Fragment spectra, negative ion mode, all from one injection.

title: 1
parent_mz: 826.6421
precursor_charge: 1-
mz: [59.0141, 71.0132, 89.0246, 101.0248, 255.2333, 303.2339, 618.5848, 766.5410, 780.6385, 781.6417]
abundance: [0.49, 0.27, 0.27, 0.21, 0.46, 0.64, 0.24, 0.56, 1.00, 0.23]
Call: Ion formula C47H88NO10-; adduct and structure open. (p = 0.93). RT 9.1 min. CE 28.
Annotated peaks: 59.0141 C2H3O2- | 71.0132 C3H3O2- | 89.0246 C3H5O3- | 101.0248 C4H5O3- | 255.2333 C16H31O2- | 303.2339 C20H31O2- | 618.5848 C40H76NO3- | 780.6385 C46H86NO8- loss of CH2O2

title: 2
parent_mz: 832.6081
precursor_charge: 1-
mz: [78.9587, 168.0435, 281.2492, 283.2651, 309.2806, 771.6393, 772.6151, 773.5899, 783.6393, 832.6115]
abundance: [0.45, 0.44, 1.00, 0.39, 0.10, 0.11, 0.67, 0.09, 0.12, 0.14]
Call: Ion formula C45H87NO10P-; adduct and structure open. Class: Glycerophospholipids. (p = 0.95). RT 9.1 min. CE 28.
Annotated peaks: 78.9587 O3P- | 168.0435 C4H11NO4P- | 281.2492 C18H33O2- | 283.2651 C18H35O2- | 309.2806 C20H37O2- | 832.6115 precursor

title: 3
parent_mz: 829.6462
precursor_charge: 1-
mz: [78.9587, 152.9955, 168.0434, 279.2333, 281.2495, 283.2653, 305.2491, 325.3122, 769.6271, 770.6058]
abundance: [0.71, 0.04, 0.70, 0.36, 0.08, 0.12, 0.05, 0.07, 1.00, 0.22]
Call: Fragments are those of a sphingomyelin. Mass fits SM 40:2;O2, C45H89N2O6P, as [M+HCOO]-. RT 9.1 min. CE 28.
Annotated peaks: 78.9587 O3P- | 152.9955 C3H6O5P- | 168.0434 C4H11NO4P- | 279.2333 C18H31O2- | 281.2495 C18H33O2- | 283.2653 C18H35O2- | 305.2491 C20H33O2- | 325.3122 C21H41O2- | 769.6271 C44H86N2O6P- loss of C2H4O2 | 770.6058 C44H85NO7P- loss of C2H5NO

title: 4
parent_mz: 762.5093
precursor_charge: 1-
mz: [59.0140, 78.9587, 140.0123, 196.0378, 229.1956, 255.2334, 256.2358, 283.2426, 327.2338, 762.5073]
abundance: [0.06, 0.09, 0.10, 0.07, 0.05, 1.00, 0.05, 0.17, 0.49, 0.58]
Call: Lipid: PE 16:0_22:6 (C43H74NO8P, [M-H]-). RT 9.1 min. CE 28.
Annotated peaks: 59.0140 C2H3O2- | 78.9587 O3P- | 140.0123 C2H7NO4P- | 196.0378 C5H11NO5P- | 229.1956 C17H25- | 255.2334 C16H31O2- | 283.2426 C21H31- | 327.2338 C22H31O2- | 762.5073 precursor

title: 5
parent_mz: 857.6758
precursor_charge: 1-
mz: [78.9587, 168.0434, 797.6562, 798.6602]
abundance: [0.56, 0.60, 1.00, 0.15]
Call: [M+HCOO]- of SM 42:2;O2, C47H93N2O6P (rule-based lipid annotation). RT 9.1 min. CE 28.
Annotated peaks: 78.9587 O3P- | 168.0434 C4H11NO4P- | 797.6562 C46H90N2O6P- loss of C2H4O2

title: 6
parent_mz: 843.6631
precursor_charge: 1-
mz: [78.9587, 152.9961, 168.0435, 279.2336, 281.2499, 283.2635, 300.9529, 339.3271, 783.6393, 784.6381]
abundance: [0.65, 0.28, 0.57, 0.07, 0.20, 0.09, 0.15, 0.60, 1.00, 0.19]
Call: Fragments are those of a sphingomyelin. Mass fits SM 41:2;O2, C46H91N2O6P, as [M+HCOO]-. RT 9.2 min. CE 28.
Annotated peaks: 78.9587 O3P- | 152.9961 C3H6O5P- | 168.0435 C4H11NO4P- | 279.2336 C18H31O2- | 281.2499 C18H33O2- | 339.3271 C22H43O2- | 783.6393 C45H88N2O6P- loss of C2H4O2

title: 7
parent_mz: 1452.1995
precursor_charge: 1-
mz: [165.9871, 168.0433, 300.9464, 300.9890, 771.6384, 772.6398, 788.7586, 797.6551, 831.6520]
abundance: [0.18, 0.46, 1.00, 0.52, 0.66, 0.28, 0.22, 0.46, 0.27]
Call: No annotation. RT 9.2 min. CE 28.

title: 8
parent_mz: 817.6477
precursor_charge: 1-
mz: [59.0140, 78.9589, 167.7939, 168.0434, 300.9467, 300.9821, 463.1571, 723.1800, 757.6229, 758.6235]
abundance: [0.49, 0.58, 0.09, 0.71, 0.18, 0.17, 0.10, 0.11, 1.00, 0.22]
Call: SM 39:1;O2, C44H89N2O6P, [M+HCOO]-; sphingomyelin by its class-specific fragments. RT 9.2 min. CE 28.
Annotated peaks: 59.0140 C2H3O2- | 78.9589 O3P- | 168.0434 C4H11NO4P- | 757.6229 C43H86N2O6P- loss of C2H4O2

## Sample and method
Sample origin: Mus musculus
Acquired on: Thermo Q Exactive HF hybrid Orbitrap
Preparation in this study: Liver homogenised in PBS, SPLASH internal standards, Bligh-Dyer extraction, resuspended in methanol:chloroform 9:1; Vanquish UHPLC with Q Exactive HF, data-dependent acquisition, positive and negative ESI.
Material: liver
Medium: standard chow diet
Study: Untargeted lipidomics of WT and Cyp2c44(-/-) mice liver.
